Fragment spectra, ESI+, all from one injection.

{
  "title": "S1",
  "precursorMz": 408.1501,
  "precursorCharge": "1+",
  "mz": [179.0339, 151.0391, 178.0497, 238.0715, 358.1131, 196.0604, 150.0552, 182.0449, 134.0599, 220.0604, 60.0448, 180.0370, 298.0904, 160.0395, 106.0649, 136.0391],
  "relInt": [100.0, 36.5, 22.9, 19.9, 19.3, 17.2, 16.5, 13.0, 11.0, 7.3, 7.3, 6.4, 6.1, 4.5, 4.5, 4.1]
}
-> The ion is C16H26NO11+. Class: Organooxygen compounds. Confidence 0.99. Observed at 61 s.

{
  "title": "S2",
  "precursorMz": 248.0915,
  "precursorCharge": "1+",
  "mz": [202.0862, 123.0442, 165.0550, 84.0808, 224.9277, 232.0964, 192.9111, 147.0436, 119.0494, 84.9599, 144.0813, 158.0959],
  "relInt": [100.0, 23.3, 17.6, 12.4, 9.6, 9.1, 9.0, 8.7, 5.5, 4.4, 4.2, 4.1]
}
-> C13H14NO4+; most likely C13H13NO4 as [M+H]+. No structure assigned. Confidence 0.91. Observed at 65 s.
Possible structures for C13H13NO4 [M+H]+ (probability): 2-(but-2-ynoylamino)-3-(4-hydroxyphenyl)propanoic acid, CC#CC(=O)NC(Cc1ccc(O)cc1)C(=O)O (0.38) | something else (0.62)

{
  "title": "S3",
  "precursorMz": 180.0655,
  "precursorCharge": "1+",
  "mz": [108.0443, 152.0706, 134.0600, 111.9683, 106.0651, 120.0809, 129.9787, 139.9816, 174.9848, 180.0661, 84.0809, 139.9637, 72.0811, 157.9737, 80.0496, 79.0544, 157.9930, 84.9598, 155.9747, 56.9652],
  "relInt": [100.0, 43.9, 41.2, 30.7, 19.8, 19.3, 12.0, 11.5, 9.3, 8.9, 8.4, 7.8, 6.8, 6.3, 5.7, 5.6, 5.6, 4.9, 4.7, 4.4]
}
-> The ion is C9H10NO3+. Confidence 0.99. Observed at 71 s.
Possible structures (probability): 2-[2-formyl-5-(hydroxymethyl)pyrrol-1-yl]propanoic acid, CC(C(=O)O)n1c(C=O)ccc1CO as [M+H-H2O]+ (in silico) (0.12) | CC1C(=O)OCc2ccc(C=O)n21 as [M+H]+ (0.08) | something else (0.80)

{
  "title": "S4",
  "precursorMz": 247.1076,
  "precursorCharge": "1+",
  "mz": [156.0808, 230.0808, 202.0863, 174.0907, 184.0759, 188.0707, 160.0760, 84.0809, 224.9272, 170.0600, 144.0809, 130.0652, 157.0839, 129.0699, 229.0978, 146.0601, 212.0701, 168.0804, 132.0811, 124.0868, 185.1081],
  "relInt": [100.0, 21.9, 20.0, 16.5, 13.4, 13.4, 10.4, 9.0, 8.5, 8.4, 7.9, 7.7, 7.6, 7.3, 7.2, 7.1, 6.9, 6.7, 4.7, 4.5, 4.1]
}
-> C13H15N2O3+; most likely C13H14N2O3 as [M+H]+. No structure assigned. Confidence 0.94. Observed at 80 s.
Possible structures for C13H14N2O3 [M+H]+ (probability): O=C(O)C1Cc2c([nH]c3ccccc23)C(CO)N1 (0.43) | 2-amino-5-(1H-indol-3-yl)-4-oxopentanoic acid, NC(CC(=O)Cc1c[nH]c2ccccc12)C(=O)O (0.04) | something else (0.53)

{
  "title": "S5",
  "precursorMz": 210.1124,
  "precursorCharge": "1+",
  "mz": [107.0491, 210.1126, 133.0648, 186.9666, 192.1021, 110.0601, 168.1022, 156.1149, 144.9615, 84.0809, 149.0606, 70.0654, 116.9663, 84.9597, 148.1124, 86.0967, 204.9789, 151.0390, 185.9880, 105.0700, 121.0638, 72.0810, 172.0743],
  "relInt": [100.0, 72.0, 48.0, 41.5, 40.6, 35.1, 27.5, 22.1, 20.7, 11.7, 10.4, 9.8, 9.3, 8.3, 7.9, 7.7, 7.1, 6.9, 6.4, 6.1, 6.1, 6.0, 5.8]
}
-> The ion is C11H16NO3+. Confidence 0.99. Observed at 51 s.

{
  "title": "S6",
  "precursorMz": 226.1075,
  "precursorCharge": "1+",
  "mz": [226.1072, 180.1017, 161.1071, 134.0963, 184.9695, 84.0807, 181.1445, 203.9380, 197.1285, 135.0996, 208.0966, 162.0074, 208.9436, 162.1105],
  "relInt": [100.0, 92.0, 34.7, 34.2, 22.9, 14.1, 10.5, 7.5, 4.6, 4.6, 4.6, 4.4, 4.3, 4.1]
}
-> C11H16NO4+; most likely C11H15NO4 as [M+H]+. No structure assigned. Class: Carboxylic acids and derivatives. Confidence 0.95. Observed at 72 s.

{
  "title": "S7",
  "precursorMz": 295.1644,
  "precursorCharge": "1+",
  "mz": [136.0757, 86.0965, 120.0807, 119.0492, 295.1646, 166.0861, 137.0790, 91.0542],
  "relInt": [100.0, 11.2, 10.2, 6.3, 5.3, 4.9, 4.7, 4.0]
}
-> Neutral formula C15H22N2O4 ([M+H]+); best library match H-Tyr-Leu-OH, SMILES CC(C)CC(NC(=O)C(N)Cc1ccc(O)cc1)C(=O)O. No standard was run, so an isomer is possible. Observed at 78 s.

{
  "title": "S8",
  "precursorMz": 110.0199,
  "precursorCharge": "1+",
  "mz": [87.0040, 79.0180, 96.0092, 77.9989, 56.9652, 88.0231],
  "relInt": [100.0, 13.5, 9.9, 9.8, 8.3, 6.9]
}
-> No confident match or formula. Observed at 95 s.

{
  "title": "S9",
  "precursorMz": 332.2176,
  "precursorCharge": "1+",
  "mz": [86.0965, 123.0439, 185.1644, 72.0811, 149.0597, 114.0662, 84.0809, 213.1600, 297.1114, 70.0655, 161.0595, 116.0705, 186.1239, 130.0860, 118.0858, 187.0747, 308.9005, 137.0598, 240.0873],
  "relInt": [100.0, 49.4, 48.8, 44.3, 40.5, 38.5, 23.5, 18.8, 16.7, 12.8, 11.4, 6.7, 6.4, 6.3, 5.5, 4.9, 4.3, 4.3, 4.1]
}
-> C15H30N3O5+; most likely C15H29N3O5 as [M+H]+. No structure assigned. Confidence 0.93. Observed at 44 s.

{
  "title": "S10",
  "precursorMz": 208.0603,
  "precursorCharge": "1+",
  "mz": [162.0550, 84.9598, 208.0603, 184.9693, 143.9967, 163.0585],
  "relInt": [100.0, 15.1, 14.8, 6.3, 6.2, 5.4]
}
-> C10H10NO4+; most likely C10H9NO4 as [M+H]+. No structure assigned. Confidence 0.91. Observed at 84 s.

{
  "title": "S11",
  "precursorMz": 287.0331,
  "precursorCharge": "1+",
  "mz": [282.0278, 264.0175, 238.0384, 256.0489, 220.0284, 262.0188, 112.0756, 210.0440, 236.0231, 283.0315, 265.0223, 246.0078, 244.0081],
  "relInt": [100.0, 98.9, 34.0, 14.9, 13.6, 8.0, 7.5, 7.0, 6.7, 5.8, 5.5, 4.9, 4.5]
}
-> No annotation. Observed at 92 s.

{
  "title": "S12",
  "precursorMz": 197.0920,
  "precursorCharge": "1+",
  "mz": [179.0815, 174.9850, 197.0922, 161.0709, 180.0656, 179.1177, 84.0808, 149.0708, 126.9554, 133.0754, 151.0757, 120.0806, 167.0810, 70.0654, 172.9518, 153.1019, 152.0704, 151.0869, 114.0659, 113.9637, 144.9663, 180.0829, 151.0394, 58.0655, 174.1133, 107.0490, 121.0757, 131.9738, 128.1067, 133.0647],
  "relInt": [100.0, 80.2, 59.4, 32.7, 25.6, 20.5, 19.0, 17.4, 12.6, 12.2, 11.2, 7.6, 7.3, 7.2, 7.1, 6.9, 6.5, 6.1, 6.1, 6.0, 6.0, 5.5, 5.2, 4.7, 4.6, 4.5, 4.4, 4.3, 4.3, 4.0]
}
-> The ion is C9H13N2O3+. Confidence 0.98. Observed at 45 s.

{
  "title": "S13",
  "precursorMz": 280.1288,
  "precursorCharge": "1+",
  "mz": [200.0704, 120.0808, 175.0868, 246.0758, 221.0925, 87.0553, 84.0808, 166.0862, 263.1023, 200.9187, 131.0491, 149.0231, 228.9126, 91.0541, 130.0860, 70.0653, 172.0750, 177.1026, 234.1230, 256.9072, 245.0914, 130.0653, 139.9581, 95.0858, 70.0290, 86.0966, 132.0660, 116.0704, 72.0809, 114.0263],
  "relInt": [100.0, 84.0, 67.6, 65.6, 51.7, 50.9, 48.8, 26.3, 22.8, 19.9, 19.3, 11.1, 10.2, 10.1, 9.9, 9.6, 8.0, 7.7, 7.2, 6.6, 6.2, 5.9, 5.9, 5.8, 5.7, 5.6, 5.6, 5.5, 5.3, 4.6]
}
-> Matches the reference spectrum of asparaginyl-phenylalanine. Formula C13H17N3O4, ion [M+H]+, structure NC(=O)CC(N)C(=O)NC(Cc1ccccc1)C(=O)O. Class: Organic acids and derivatives / Carboxylic acids and derivatives. Observed at 46 s.

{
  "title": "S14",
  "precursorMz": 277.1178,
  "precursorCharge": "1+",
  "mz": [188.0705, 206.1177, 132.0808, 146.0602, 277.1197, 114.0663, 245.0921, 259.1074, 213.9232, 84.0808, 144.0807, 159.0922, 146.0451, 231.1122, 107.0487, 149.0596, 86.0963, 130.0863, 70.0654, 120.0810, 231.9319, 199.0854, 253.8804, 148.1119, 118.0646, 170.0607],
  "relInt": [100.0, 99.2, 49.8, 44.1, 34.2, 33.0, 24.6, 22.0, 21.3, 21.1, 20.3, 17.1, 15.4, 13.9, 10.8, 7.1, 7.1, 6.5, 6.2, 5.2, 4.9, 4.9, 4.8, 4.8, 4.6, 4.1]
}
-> C14H17N2O4+; most likely C14H16N2O4 as [M+H]+. No structure assigned. Confidence 0.93. Observed at 64 s.

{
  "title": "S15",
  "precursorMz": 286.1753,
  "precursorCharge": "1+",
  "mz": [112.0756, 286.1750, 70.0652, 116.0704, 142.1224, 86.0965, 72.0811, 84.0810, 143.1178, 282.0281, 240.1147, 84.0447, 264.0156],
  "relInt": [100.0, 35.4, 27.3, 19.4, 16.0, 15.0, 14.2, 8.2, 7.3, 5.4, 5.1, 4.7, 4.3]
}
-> C13H24N3O4+; most likely C13H23N3O4 as [M+H]+. No structure assigned. Class: Carboxylic acids and derivatives. Confidence 0.98. Observed at 87 s.
Possible structures for C13H23N3O4 [M+H]+ (probability): Gly-Ile-Pro, CCC(C)C(NC(=O)CN)C(=O)N1CCCC1C(=O)O (0.08) | Gly-Leu-Pro, CC(C)CC(NC(=O)CN)C(=O)N1CCCC1C(=O)O (0.05) | something else (0.87)

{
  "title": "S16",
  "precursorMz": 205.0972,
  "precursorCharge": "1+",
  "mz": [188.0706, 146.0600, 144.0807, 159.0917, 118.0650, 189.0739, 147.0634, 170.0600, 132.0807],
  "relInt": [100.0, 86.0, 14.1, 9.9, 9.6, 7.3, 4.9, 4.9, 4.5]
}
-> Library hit: Tryptophan; C11H12N2O2; [M+H]+; C(=O)(O)C(N)Cc1c[nH]c2ccccc12. Ambiguous: O=C(O)CNCc1c[nH]c2ccccc12 fits too. Observed at 50 s.

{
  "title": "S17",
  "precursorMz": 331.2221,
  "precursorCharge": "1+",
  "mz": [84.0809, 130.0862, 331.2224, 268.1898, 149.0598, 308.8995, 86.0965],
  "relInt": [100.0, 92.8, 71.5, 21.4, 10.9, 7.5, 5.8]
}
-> C16H31N2O5+; most likely C16H30N2O5 as [M+H]+. No structure assigned. Class: Carboxylic acids and derivatives. Confidence 0.96. Observed at 75 s.
Possible structures for C16H30N2O5 [M+H]+ (probability): NC(CCCCNC(=O)CCCCCCCCC(=O)O)C(=O)O (in silico) (0.12) | NCCCCC(NC(=O)CCCCCCCCC(=O)O)C(=O)O (in silico) (0.07) | something else (0.81)

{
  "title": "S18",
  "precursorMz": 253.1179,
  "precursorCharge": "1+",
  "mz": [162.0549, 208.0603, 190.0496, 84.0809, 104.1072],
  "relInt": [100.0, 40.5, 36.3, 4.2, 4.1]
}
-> C12H17N2O4+; most likely C12H13NO4 as [M+NH4]+. No structure assigned. Confidence 0.85. Observed at 93 s.

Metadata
Species: Mus musculus
Instrument: Q Exactive
Preparation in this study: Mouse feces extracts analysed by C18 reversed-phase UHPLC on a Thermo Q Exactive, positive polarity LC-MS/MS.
Sample: medium: normal chow diet; material: feces; genotype: wild type
Dataset: SEED - Fpr1
Accession: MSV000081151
